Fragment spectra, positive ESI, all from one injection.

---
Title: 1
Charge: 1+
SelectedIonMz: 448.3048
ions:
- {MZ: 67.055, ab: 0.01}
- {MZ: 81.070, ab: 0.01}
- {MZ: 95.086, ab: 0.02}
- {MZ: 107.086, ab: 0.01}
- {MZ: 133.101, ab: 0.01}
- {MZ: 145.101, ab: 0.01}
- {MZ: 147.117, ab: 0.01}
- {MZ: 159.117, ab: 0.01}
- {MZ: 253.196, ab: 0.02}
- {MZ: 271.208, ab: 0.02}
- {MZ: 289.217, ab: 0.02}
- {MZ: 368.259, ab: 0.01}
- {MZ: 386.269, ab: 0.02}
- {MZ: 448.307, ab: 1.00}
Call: Composition C26H42NO5+; not identified further. (p = 0.98). Elutes at 4.4 min.
Fragment ions: 67.055 C5H7+; 81.070 C6H9+; 95.086 C7H11+; 107.086 C8H11+; 133.101 C10H13+; 145.101 C11H13+; 147.117 C11H15+; 159.117 C12H15+; 253.196 C19H25+; 289.217 C19H29O2+; 368.259 C24H34NO2+ loss of C2H8O3; 386.269 C24H36NO3+ loss of C2H6O2; 448.307 precursor

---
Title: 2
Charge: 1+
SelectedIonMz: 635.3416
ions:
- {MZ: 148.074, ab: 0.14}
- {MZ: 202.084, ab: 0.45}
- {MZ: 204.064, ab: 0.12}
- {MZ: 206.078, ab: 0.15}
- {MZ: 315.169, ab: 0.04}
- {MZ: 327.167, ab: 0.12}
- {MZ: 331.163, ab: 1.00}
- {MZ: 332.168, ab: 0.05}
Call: Unassigned. Elutes at 4.4 min.

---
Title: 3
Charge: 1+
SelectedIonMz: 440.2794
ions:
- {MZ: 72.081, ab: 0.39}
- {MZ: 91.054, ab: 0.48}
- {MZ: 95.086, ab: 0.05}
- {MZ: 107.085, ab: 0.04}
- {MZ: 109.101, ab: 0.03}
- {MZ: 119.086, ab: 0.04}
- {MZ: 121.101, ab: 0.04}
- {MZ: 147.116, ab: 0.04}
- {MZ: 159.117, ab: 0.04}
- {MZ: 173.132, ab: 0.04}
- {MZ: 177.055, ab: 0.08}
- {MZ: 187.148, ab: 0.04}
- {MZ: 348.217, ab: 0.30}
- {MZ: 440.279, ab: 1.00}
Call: Composition C27H38NO4+; not identified further. (p = 0.92). Elutes at 4.5 min.
Fragment ions: 72.081 C4H10N+; 91.054 C7H7+; 95.086 C7H11+; 107.085 C8H11+; 109.101 C8H13+; 119.086 C9H11+; 121.101 C9H13+; 147.116 C11H15+; 159.117 C12H15+; 173.132 C13H17+; 177.055 C10H9O3+; 187.148 C14H19+; 348.217 C20H30NO4+ loss of C7H8; 440.279 precursor

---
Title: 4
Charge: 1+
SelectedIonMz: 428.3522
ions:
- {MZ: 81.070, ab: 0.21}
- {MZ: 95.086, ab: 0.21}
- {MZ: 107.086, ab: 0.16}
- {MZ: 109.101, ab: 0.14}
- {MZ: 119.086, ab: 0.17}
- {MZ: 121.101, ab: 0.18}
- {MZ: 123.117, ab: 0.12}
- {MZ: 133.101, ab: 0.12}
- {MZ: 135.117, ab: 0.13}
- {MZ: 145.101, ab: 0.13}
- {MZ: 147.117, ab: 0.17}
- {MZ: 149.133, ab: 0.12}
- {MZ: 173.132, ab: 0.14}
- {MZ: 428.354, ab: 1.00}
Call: Composition C28H46NO2+; not identified further. (p = 0.99). Elutes at 4.6 min.
Fragment ions: 81.070 C6H9+; 95.086 C7H11+; 107.086 C8H11+; 109.101 C8H13+; 119.086 C9H11+; 121.101 C9H13+; 123.117 C9H15+; 133.101 C10H13+; 135.117 C10H15+; 145.101 C11H13+; 147.117 C11H15+; 149.133 C11H17+; 173.132 C13H17+; 428.354 precursor

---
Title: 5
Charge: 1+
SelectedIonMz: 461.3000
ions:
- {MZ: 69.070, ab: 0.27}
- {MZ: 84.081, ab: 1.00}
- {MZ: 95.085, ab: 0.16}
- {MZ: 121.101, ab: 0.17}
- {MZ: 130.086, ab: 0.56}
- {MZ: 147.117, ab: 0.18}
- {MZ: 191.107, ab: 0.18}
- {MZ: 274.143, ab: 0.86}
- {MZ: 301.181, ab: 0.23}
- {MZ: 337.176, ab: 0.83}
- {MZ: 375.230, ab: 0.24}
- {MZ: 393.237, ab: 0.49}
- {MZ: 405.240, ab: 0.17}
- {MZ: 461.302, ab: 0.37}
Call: Composition C26H41N2O5+; not identified further. (p = 0.98). Elutes at 4.7 min.
Fragment ions: 69.070 C5H9+; 84.081 C5H10N+; 95.085 C7H11+; 121.101 C9H13+; 130.086 C6H12NO2+; 147.117 C11H15+; 191.107 C12H15O2+; 274.143 C16H20NO3+; 301.181 C19H25O3+; 337.176 C17H25N2O5+; 393.237 C21H33N2O5+ loss of C5H8; 461.302 precursor

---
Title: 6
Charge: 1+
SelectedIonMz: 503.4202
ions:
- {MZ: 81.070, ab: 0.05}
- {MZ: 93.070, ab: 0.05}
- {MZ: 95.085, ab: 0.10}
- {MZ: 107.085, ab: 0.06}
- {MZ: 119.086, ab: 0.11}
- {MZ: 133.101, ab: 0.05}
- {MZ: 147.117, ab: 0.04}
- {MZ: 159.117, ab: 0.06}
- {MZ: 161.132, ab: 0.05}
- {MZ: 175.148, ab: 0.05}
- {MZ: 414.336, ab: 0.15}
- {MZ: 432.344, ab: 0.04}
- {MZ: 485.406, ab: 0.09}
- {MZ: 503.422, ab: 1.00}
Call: Ion formula probably C31H55N2O3+. (p = 0.55). Elutes at 4.8 min.
Fragment ions: 81.070 C6H9+; 93.070 C7H9+; 95.085 C7H11+; 107.085 C8H11+; 119.086 C9H11+; 133.101 C10H13+; 147.117 C11H15+; 159.117 C12H15+; 161.132 C12H17+; 175.148 C13H19+; 414.336 C27H44NO2+ loss of C4H11NO; 503.422 precursor

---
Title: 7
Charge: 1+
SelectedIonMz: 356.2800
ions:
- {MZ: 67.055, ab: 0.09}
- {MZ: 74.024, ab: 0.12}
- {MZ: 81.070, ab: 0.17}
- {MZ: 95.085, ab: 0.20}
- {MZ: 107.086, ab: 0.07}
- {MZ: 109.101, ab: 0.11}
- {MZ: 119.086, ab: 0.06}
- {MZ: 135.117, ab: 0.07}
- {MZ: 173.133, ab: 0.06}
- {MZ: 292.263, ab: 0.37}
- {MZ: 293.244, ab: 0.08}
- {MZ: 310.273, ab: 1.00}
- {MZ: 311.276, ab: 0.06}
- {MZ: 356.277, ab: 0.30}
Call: C20H38NO4+; most likely C20H37NO4 as [M+H]+. No structure assigned. (p = 0.92). Elutes at 4.8 min.
Fragment ions: 67.055 C5H7+; 74.024 C2H4NO2+; 81.070 C6H9+; 95.085 C7H11+; 107.086 C8H11+; 109.101 C8H13+; 119.086 C9H11+; 135.117 C10H15+; 173.133 C13H17+; 292.263 C19H34NO+ loss of CH2O2 + H2O; 310.273 C19H36NO2+ loss of CH2O2; 356.277 precursor
Ranked candidates for C20H37NO4 [M+H]+: 0.15 NC(CCCCCCCCC=CCCCCCCCC(=O)O)C(=O)O (in silico); 0.11 18-(carboxymethylamino)octadec-9-enoic acid, O=C(O)CCCCCCCC=CCCCCCCCCNCC(=O)O; 0.74 not listed

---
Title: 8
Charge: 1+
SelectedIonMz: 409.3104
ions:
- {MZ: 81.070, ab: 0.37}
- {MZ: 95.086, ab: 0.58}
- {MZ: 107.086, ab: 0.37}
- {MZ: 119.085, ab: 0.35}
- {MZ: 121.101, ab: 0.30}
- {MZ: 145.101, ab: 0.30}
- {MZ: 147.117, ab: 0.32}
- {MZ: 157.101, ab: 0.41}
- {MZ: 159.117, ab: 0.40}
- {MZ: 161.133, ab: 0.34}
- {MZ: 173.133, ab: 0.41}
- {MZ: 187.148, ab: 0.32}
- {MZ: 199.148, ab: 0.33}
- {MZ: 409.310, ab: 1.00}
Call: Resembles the [M+H-H2O]+ spectrum of enoxolone (CC1(C(=O)O)CCC2(C)CCC3(C)C(=CC(=O)C4C5(C)CCC(O)C(C)(C)C5CCC43C)C2C1, m/z 453.3363); the precursor differs by -C2H4O. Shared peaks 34, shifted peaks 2. Ion formula C28H41O2+. The link is tentative. Elutes at 4.8 min.
Fragment ions: 81.070 C6H9+; 95.086 C7H11+; 107.086 C8H11+; 119.085 C9H11+; 121.101 C9H13+; 145.101 C11H13+; 147.117 C11H15+; 157.101 C12H13+; 159.117 C12H15+; 161.133 C12H17+; 173.133 C13H17+; 187.148 C14H19+; 199.148 C15H19+; 409.310 precursor

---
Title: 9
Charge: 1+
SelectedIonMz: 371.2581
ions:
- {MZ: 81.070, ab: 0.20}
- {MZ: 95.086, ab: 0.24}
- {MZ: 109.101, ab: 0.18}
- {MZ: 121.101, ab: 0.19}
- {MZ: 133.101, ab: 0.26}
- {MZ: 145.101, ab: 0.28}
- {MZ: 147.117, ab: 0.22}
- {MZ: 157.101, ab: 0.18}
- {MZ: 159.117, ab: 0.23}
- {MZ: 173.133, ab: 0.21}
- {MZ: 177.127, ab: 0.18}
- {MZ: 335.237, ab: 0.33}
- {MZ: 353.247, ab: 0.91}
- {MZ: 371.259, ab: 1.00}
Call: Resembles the [M+H-H2O]+ spectrum of ChenoDeoxyCholic acid (CC(CCC(=O)O)C1CCC2C3C(O)CC4CC(O)CCC4(C)C3CCC12C, m/z 375.2894); the precursor differs by -H4. (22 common, 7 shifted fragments) Ion formula C24H35O3+. The scaffold is a hypothesis. Elutes at 4.8 min.
Fragment ions: 81.070 C6H9+; 95.086 C7H11+; 109.101 C8H13+; 121.101 C9H13+; 133.101 C10H13+; 145.101 C11H13+; 147.117 C11H15+; 157.101 C12H13+; 159.117 C12H15+; 173.133 C13H17+; 177.127 C12H17O+; 335.237 C24H31O+ loss of 2 H2O; 353.247 C24H33O2+ loss of H2O; 371.259 precursor

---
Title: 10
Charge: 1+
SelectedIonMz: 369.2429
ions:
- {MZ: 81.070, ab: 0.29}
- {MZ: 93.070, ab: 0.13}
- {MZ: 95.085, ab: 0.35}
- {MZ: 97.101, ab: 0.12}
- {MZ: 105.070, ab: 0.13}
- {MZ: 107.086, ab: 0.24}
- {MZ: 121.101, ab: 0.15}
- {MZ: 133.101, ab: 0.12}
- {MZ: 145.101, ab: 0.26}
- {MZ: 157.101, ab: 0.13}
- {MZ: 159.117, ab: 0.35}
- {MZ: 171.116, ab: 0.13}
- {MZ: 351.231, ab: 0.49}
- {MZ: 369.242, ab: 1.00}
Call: Ion formula probably C24H33O3+. Possibly formed in the source. (p = 0.69). Elutes at 4.8 min.
Fragment ions: 81.070 C6H9+; 93.070 C7H9+; 95.085 C7H11+; 97.101 C7H13+; 105.070 C8H9+; 107.086 C8H11+; 121.101 C9H13+; 133.101 C10H13+; 145.101 C11H13+; 157.101 C12H13+; 159.117 C12H15+; 171.116 C13H15+; 351.231 C24H31O2+ loss of H2O; 369.242 precursor

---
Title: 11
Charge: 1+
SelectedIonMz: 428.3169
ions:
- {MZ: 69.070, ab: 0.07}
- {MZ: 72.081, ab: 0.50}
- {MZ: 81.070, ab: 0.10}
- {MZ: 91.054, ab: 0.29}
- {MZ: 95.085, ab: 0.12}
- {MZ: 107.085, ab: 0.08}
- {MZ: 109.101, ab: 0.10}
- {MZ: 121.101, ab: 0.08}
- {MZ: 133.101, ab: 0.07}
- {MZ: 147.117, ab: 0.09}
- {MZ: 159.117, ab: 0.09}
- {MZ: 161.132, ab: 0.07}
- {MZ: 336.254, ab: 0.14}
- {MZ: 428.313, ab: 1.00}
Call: Composition C27H42NO3+; not identified further. (p = 1.00). Elutes at 4.9 min.
Fragment ions: 69.070 C5H9+; 72.081 C4H10N+; 81.070 C6H9+; 91.054 C7H7+; 95.085 C7H11+; 107.085 C8H11+; 109.101 C8H13+; 121.101 C9H13+; 133.101 C10H13+; 147.117 C11H15+; 159.117 C12H15+; 161.132 C12H17+; 336.254 C20H34NO3+ loss of C7H8; 428.313 precursor

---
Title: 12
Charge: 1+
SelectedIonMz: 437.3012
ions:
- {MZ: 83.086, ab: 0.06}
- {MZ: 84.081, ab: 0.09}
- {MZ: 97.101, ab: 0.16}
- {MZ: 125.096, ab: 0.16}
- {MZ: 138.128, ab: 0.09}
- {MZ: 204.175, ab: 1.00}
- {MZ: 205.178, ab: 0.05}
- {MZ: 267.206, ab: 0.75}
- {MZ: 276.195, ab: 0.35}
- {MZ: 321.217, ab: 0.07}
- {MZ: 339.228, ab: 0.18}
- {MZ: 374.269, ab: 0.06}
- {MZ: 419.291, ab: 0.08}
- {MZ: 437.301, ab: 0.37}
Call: Ion formula probably C24H41N2O5+. (p = 0.64). Elutes at 4.9 min.
Fragment ions: 83.086 C6H11+; 84.081 C5H10N+; 97.101 C7H13+; 125.096 C8H13O+; 138.128 C9H16N+; 204.175 C14H22N+; 267.206 C15H27N2O2+; 276.195 C17H26NO2+; 321.217 C18H29N2O3+; 339.228 C18H31N2O4+ loss of C6H10O; 374.269 C23H36NO3+ loss of CH5NO2; 419.291 C24H39N2O4+ loss of H2O; 437.301 precursor

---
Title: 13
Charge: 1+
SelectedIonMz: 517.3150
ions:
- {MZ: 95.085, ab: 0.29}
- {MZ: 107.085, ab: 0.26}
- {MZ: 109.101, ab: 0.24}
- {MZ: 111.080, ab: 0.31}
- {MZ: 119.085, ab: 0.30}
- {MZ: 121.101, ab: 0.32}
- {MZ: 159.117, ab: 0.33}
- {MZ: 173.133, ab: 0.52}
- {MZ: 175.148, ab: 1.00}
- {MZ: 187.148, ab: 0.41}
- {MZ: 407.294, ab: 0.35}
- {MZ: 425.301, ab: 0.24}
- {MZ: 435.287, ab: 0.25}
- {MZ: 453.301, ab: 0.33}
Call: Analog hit: ilexgeninA | CC1CCC2(C(=O)O)CCC3(C)C(=CCC4C5(C)CCC(O)C(C)(C(=O)O)C5CCC43C)C2C1(C)O | [M+H]+ | delta +13.9793 | +O -H2. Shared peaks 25, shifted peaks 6. Formula C30H44O7, [M+H]+. The formula is firmer than the structure. Elutes at 5.0 min.
Fragment ions: 95.085 C7H11+; 107.085 C8H11+; 109.101 C8H13+; 119.085 C9H11+; 121.101 C9H13+; 159.117 C12H15+; 173.133 C13H17+; 175.148 C13H19+; 187.148 C14H19+; 407.294 C28H39O2+; 435.287 C29H39O3+ loss of CH6O4; 453.301 C29H41O4+ loss of CH2O2 + H2O

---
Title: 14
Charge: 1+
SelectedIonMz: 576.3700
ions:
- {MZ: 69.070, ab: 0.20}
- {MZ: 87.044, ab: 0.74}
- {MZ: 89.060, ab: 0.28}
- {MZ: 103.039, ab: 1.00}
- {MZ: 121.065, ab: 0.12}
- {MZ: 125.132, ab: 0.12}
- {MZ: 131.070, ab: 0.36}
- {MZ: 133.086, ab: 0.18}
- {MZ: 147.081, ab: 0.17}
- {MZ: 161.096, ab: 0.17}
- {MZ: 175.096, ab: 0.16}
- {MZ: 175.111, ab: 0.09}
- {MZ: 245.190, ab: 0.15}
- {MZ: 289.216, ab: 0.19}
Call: C29H54NO10+; most likely C29H50O10 as [M+NH4]+. No structure assigned. (p = 0.94). Elutes at 5.2 min.
Fragment ions: 69.070 C5H9+; 87.044 C4H7O2+; 89.060 C4H9O2+; 103.039 C4H7O3+; 121.065 C8H9O+; 125.132 C9H17+; 131.070 C6H11O3+; 133.086 C6H13O3+; 147.081 C10H11O+; 161.096 C11H13O+; 175.096 C8H15O4+; 175.111 C12H15O+; 245.190 C17H25O+; 289.216 C19H29O2+

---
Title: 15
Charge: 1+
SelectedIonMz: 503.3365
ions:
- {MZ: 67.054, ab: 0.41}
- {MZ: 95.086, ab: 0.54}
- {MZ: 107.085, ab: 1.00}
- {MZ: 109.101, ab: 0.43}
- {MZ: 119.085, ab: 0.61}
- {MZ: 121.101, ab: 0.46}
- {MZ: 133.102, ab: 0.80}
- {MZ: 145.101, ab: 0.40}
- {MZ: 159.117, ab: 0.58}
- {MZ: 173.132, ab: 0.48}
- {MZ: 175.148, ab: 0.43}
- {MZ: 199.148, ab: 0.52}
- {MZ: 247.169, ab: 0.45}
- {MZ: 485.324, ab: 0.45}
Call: Composition C30H47O6+; not identified further. (p = 0.99). Elutes at 5.2 min.
Fragment ions: 67.054 C5H7+; 95.086 C7H11+; 107.085 C8H11+; 109.101 C8H13+; 119.085 C9H11+; 121.101 C9H13+; 133.102 C10H13+; 145.101 C11H13+; 159.117 C12H15+; 173.132 C13H17+; 175.148 C13H19+; 199.148 C15H19+; 247.169 C16H23O2+; 485.324 C30H45O5+ loss of H2O

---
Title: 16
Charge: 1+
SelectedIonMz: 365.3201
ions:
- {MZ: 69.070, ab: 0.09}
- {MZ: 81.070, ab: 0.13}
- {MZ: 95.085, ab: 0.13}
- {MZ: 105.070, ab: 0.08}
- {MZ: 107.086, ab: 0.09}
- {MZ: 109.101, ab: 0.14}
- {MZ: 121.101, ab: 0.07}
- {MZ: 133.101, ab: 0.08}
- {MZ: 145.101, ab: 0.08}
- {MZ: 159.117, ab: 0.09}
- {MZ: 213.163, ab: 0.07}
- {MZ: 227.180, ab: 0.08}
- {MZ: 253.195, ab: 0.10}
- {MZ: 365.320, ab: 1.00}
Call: Composition C27H41+; not identified further. (p = 0.99). Elutes at 6.1 min.
Fragment ions: 69.070 C5H9+; 81.070 C6H9+; 95.085 C7H11+; 105.070 C8H9+; 107.086 C8H11+; 109.101 C8H13+; 121.101 C9H13+; 133.101 C10H13+; 145.101 C11H13+; 159.117 C12H15+; 213.163 C16H21+; 227.180 C17H23+; 253.195 C19H25+; 365.320 precursor

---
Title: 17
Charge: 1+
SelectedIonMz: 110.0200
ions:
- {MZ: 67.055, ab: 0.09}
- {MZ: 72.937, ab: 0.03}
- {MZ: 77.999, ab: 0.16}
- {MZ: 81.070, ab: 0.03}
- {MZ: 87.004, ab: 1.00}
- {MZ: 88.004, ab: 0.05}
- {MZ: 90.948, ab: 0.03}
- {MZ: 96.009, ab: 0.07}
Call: Unknown. Elutes at 6.1 min.

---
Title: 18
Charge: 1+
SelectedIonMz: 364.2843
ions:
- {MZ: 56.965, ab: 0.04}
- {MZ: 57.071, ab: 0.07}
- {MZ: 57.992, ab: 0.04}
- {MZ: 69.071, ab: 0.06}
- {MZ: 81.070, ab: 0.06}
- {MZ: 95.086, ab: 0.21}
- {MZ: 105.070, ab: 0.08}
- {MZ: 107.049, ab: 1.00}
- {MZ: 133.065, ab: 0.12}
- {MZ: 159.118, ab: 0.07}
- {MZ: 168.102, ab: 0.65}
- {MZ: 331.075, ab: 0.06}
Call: C22H38NO3+; most likely C22H37NO3 as [M+H]+. No structure assigned. Class: Benzene and substituted derivatives. (p = 0.97). Elutes at 6.3 min.
Fragment ions: 57.071 C4H9+; 57.992 CNO2+; 69.071 C5H9+; 81.070 C6H9+; 95.086 C7H11+; 105.070 C8H9+; 107.049 C7H7O+; 133.065 C9H9O+; 159.118 C12H15+; 168.102 C9H14NO2+
Ranked candidates for C22H37NO3 [M+H]+: 0.23 CCCCCCCCCCCCC(=O)NC(CO)Cc1ccc(O)cc1 (in silico); 0.77 not listed

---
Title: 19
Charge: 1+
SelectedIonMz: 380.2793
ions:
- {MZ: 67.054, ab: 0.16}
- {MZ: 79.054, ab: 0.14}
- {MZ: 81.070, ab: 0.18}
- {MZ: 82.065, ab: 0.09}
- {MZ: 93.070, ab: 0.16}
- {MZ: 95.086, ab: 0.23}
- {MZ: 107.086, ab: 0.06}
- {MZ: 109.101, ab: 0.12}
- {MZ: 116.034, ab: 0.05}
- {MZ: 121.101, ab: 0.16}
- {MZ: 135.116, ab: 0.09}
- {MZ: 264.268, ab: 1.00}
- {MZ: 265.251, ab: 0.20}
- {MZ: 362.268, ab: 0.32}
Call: Composition C22H38NO4+; not identified further. (p = 0.98). Elutes at 6.6 min.
Fragment ions: 67.054 C5H7+; 79.054 C6H7+; 81.070 C6H9+; 82.065 C5H8N+; 93.070 C7H9+; 95.086 C7H11+; 107.086 C8H11+; 109.101 C8H13+; 116.034 C4H6NO3+; 121.101 C9H13+; 135.116 C10H15+; 264.268 C18H34N+; 362.268 C22H36NO3+ loss of H2O

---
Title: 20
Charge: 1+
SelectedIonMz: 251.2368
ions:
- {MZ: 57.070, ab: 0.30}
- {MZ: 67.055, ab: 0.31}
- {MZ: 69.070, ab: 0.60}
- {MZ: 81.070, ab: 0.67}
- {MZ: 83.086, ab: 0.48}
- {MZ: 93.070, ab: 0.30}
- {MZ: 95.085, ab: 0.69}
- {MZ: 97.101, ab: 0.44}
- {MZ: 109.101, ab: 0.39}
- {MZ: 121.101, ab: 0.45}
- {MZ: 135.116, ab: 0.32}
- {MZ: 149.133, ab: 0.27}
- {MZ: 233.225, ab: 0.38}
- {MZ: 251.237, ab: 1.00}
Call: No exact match. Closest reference: FA 16:1 ([M+H-H2O]+ 237.2213), shifted by +14.0157 (+CH2). 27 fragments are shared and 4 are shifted. That gives C17H31O+. Reads as one more CH2 (methylated form or homolog). Elutes at 6.6 min.
Fragment ions: 57.070 C4H9+; 67.055 C5H7+; 69.070 C5H9+; 81.070 C6H9+; 83.086 C6H11+; 93.070 C7H9+; 95.085 C7H11+; 97.101 C7H13+; 109.101 C8H13+; 121.101 C9H13+; 135.116 C10H15+; 149.133 C11H17+; 251.237 precursor

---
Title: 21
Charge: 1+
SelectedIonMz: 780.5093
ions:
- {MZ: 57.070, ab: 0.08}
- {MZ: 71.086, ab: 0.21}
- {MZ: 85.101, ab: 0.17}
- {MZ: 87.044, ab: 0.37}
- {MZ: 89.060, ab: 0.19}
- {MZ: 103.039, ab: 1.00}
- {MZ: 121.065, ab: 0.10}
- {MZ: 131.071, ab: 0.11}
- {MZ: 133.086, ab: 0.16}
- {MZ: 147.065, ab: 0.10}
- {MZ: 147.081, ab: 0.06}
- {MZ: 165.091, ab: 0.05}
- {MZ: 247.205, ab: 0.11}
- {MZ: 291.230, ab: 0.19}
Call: C39H74NO14+; most likely C39H70O14 as [M+NH4]+. No structure assigned. (p = 0.99). Elutes at 6.8 min.
Fragment ions: 57.070 C4H9+; 71.086 C5H11+; 85.101 C6H13+; 87.044 C4H7O2+; 89.060 C4H9O2+; 103.039 C4H7O3+; 121.065 C8H9O+; 131.071 C6H11O3+; 133.086 C6H13O3+; 147.065 C6H11O4+; 147.081 C10H11O+; 165.091 C10H13O2+; 247.205 C17H27O+
Ranked candidates for C39H70O14 [M+NH4]+: 0.43 CCCCCCCCCc1ccc(OCCOCCOCCOCCOCCOCCOCCOCCOCCOCCOCCOCC(=O)O)cc1; 0.06 CCC(C)CCC(CC)c1ccc(OCCOCCOCCOCCOCCOCCOCCOCCOCCOCCOCCOCC(=O)O)cc1; 0.51 not listed

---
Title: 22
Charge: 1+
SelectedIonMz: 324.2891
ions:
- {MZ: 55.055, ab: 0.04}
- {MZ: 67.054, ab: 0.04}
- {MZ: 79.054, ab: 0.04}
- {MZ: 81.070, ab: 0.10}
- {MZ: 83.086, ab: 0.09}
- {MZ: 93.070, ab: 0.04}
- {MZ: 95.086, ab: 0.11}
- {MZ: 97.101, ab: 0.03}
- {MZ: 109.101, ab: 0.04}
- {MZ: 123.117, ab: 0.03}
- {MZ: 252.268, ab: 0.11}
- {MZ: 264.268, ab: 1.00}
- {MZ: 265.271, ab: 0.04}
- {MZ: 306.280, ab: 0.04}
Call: Lipid Cer 18:1;O2/2:0 (C20H39NO3, [M+H-H2O]+), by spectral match. Elutes at 6.9 min.
Fragment ions: 67.054 C5H7+; 79.054 C6H7+; 81.070 C6H9+; 83.086 C6H11+; 93.070 C7H9+; 95.086 C7H11+; 97.101 C7H13+; 109.101 C8H13+; 123.117 C9H15+; 252.268 C17H34N+ loss of C3H4O2; 264.268 C18H34N+ loss of C2H4O2; 306.280 C20H36NO+ loss of H2O

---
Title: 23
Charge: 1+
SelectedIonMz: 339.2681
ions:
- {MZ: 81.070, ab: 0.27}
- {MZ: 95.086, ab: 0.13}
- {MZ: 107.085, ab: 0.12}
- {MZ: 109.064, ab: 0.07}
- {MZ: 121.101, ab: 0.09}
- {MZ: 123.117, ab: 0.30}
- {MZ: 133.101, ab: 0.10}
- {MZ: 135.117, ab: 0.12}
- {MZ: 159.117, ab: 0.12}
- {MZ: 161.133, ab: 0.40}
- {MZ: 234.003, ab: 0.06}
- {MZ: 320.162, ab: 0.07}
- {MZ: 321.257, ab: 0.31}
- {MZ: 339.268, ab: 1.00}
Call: Composition C24H35O+; not identified further. (p = 0.94). Elutes at 6.9 min.
Fragment ions: 81.070 C6H9+; 95.086 C7H11+; 107.085 C8H11+; 109.064 C7H9O+; 121.101 C9H13+; 123.117 C9H15+; 133.101 C10H13+; 135.117 C10H15+; 159.117 C12H15+; 161.133 C12H17+; 321.257 C24H33+ loss of H2O; 339.268 precursor

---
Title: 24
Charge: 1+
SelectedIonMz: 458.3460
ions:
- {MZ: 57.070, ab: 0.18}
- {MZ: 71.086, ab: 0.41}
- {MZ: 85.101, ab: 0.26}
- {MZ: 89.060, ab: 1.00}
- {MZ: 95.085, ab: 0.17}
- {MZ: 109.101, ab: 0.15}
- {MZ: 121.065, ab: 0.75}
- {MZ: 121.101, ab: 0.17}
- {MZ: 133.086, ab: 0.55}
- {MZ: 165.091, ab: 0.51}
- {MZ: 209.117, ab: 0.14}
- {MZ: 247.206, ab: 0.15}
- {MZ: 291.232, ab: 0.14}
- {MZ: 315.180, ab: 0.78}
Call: C25H48NO6+; most likely C25H44O6 as [M+NH4]+. No structure assigned. (p = 0.97). Elutes at 6.9 min.
Fragment ions: 57.070 C4H9+; 71.086 C5H11+; 85.101 C6H13+; 95.085 C7H11+; 109.101 C8H13+; 121.065 C8H9O+; 121.101 C9H13+; 165.091 C10H13O2+; 209.117 C12H17O3+; 247.206 C17H27O+; 315.180 C16H27O6+
Ranked candidates for C25H44O6 [M+NH4]+: 0.15 CCCCCCC(C)(C)c1ccc(OCCOCCOCCOCCOCCO)cc1; 0.12 CCCCCCCCCc1ccc(OCCOCCOCCOCCOCCO)cc1; 0.73 not listed

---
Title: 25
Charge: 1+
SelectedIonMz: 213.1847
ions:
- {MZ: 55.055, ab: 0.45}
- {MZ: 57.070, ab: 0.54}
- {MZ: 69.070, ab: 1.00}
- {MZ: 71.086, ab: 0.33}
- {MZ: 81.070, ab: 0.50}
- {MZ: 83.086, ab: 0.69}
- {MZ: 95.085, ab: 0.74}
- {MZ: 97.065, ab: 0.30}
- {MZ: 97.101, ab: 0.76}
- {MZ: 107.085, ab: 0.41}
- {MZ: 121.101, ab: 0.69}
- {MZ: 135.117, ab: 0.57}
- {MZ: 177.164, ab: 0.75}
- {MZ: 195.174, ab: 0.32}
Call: Composition C13H25O2+; not identified further. (p = 1.00). Elutes at 7.0 min.
Fragment ions: 55.055 C4H7+; 57.070 C4H9+; 69.070 C5H9+; 71.086 C5H11+; 81.070 C6H9+; 83.086 C6H11+; 95.085 C7H11+; 97.065 C6H9O+; 97.101 C7H13+; 107.085 C8H11+; 135.117 C10H15+ loss of C3H10O2; 177.164 C13H21+ loss of 2 H2O; 195.174 C13H23O+ loss of H2O
Ranked candidates: 0.04 13-Hydroxytridecanoic acid, O=C(O)CCCCCCCCCCCCO as [M+H-H2O]+; 0.04 delta-Tridecalactone, CCCCCCCCC1CCCC(=O)O1 as [M+H]+; 0.03 8-hydroxytridecanoic acid, CCCCCC(O)CCCCCCC(=O)O as [M+H-H2O]+; 0.89 not listed

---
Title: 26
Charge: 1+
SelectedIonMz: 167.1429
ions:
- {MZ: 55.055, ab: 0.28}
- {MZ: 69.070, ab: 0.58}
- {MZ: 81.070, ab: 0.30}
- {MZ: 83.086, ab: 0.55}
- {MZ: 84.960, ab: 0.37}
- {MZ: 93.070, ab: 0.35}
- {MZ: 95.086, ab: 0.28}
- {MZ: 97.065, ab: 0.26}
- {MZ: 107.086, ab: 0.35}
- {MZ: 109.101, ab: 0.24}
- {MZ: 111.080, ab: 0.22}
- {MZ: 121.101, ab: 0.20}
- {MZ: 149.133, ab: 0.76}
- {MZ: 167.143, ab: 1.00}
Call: Composition C11H19O+; not identified further. (p = 1.00). Elutes at 7.0 min.
Fragment ions: 55.055 C4H7+; 69.070 C5H9+ loss of C6H10O; 81.070 C6H9+ loss of C5H10O; 83.086 C6H11+ loss of C5H8O; 93.070 C7H9+ loss of C4H10O; 95.086 C7H11+ loss of C4H8O; 97.065 C6H9O+ loss of C5H10; 107.086 C8H11+ loss of C3H8O; 109.101 C8H13+ loss of C3H6O; 111.080 C7H11O+ loss of C4H8; 121.101 C9H13+ loss of C2H6O; 149.133 C11H17+ loss of H2O; 167.143 precursor

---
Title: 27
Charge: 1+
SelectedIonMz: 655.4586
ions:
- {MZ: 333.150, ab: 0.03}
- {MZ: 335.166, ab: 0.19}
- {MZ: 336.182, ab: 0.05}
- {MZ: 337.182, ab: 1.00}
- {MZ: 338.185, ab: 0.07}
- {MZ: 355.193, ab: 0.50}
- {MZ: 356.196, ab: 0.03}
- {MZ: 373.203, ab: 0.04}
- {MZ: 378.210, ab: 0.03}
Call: Unassigned. Elutes at 7.0 min.

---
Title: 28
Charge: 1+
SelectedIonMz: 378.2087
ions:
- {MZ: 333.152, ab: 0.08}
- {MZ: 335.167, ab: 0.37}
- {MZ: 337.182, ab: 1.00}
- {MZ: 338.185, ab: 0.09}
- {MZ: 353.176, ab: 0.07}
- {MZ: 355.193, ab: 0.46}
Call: Unknown. Elutes at 7.0 min.

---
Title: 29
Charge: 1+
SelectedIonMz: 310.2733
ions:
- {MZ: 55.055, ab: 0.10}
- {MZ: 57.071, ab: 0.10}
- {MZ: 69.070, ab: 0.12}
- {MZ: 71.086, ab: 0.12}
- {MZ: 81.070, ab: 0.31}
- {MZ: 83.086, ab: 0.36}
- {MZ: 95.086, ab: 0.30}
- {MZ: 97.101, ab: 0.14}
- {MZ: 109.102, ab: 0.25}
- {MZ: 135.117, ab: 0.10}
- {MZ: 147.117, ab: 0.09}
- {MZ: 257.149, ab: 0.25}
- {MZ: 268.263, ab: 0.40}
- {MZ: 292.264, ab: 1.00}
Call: Composition C19H36NO2+; not identified further. (p = 0.98). Elutes at 7.0 min.
Fragment ions: 55.055 C4H7+; 57.071 C4H9+; 69.070 C5H9+; 71.086 C5H11+; 81.070 C6H9+; 83.086 C6H11+; 95.086 C7H11+; 97.101 C7H13+; 109.102 C8H13+; 135.117 C10H15+; 147.117 C11H15+; 268.263 C17H34NO+ loss of C2H2O; 292.264 C19H34NO+ loss of H2O

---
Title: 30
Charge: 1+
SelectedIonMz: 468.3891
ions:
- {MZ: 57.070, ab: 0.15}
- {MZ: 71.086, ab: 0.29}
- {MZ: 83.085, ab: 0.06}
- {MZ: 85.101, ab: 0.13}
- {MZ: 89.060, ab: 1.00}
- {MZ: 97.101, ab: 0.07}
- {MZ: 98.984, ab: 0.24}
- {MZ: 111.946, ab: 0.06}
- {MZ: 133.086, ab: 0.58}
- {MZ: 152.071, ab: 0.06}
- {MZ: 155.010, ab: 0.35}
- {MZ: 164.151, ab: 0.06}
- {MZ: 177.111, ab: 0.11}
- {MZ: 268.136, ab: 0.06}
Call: C24H54NO7+; most likely C24H50O7 as [M+NH4]+. No structure assigned. (p = 0.93). Elutes at 7.1 min.
Fragment ions: 57.070 C4H9+; 71.086 C5H11+; 83.085 C6H11+; 85.101 C6H13+; 97.101 C7H13+; 152.071 C8H10NO2+
Ranked candidates for C24H50O7 [M+NH4]+: 0.50 Hexaethylene glycol monododecyl ether, CCCCCCCCCCCCOCCOCCOCCOCCOCCOCCO; 0.50 not listed

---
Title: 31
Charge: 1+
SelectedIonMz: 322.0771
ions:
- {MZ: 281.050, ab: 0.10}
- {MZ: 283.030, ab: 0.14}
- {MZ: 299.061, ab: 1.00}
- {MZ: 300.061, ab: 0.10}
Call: Unknown. Elutes at 7.6 min.

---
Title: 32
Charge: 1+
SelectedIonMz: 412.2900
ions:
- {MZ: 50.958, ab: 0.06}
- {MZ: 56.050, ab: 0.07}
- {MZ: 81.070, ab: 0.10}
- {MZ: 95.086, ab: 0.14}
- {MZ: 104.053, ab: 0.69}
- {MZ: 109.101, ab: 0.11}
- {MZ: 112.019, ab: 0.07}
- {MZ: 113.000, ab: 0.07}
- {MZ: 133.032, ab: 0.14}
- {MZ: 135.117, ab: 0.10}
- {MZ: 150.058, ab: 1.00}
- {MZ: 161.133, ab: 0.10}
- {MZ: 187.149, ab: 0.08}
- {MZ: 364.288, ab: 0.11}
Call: C23H42NO3S+; most likely C23H41NO3S as [M+H]+. No structure assigned. (p = 0.95). Elutes at 7.6 min.
Fragment ions: 56.050 C3H6N+; 81.070 C6H9+; 95.086 C7H11+; 104.053 C4H10NS+; 109.101 C8H13+; 133.032 C5H9O2S+; 135.117 C10H15+; 150.058 C5H12NO2S+; 161.133 C12H17+

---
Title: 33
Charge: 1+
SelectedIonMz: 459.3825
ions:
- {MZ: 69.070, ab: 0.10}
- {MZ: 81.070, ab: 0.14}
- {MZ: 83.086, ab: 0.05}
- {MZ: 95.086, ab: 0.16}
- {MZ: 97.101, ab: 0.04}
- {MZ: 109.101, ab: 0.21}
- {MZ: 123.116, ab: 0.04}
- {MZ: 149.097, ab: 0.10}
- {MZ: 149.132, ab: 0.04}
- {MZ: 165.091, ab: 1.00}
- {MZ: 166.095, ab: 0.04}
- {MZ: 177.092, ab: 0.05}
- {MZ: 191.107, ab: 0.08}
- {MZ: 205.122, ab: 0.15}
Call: Composition C30H51O3+; not identified further. (p = 1.00). Elutes at 7.9 min.
Fragment ions: 69.070 C5H9+; 81.070 C6H9+; 83.086 C6H11+; 95.086 C7H11+; 109.101 C8H13+; 123.116 C9H15+; 149.097 C10H13O+; 165.091 C10H13O2+; 177.092 C11H13O2+; 191.107 C12H15O2+; 205.122 C13H17O2+

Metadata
Source: Mus musculus
Mass spectrometer: Q Exactive
Latitude and longitude as deposited: 42.06 N, 87.67 W
Method: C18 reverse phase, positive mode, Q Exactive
Treatment: BBS (control)
Sleep: ad libitum
Extract: methanol-water (1:1)
Material: stool
Strain: C57BL/6N
Time: surgery
Dataset: ONR Primary - Stool
Keywords: sleep, GNPS, ONR, Stool, Metabolomics
MassIVE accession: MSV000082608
